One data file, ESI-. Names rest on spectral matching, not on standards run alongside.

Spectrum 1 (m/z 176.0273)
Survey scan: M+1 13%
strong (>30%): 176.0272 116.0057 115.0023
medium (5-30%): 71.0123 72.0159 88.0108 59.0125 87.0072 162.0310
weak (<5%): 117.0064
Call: Unknown. It comes off at 1.1 min. CE 21.5.

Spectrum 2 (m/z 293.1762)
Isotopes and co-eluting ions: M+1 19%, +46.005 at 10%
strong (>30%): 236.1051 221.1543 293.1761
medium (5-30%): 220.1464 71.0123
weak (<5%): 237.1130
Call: The ion is C17H25O4-. It comes off at 1.1 min. CE 21.5.
Peak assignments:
  221.1543 = C14H21O2- (loss of C3H4O2)
  236.1051 = C13H16O4-•
  293.1761 = C17H25O4- precursor

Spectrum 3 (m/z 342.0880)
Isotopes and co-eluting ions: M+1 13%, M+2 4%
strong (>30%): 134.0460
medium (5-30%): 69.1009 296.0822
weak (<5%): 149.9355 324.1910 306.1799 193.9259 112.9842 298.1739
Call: The ion is C12H16N5O5S-. Class: 5'-deoxyribonucleosides. It comes off at 1.0 min. CE 21.5.
Peak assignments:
  134.0460 = C4H8NO4-
  296.0822 = C11H14N5O3S- (loss of CH2O2)

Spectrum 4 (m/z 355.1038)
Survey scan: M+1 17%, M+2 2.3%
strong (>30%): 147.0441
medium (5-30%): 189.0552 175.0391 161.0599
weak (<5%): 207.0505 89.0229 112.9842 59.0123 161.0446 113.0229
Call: Neutral formula C15H18O7 ([M+HCOO]-); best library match 1-O-trans-cinnamoyl-beta-D-glucopyranose, SMILES O=C(C=Cc1ccccc1)OC1OC(CO)C(O)C(O)C1O. Regioisomers cannot be ruled out by MS2. Compound class: Cinnamic acids and derivatives. It comes off at 1.0 min. CE 21.5.
Peak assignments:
  161.0599 = C10H9O2-
  189.0552 = C11H9O3-
  207.0505 = C7H11O7-

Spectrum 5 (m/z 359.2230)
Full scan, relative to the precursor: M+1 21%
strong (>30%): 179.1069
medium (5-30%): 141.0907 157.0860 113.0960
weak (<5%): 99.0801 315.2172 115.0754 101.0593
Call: The ion is C22H31O4-. It comes off at 1.2 min. CE 21.5.
Peak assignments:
  157.0860 = C8H13O3-
  179.1069 = C11H15O2-

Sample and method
Sample origin: Solanum lycopersicum
Acquired on: Thermo Q Exactive Plus Orbitrap
Preparation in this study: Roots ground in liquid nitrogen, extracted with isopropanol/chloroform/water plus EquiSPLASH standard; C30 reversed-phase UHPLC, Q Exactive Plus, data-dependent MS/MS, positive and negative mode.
Treatment: hypoxia (48 h waterlogging)
Extract: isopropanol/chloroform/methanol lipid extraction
Material: roots
Method: C30 reversed phase, negative mode
Strain: Moneymaker
Study: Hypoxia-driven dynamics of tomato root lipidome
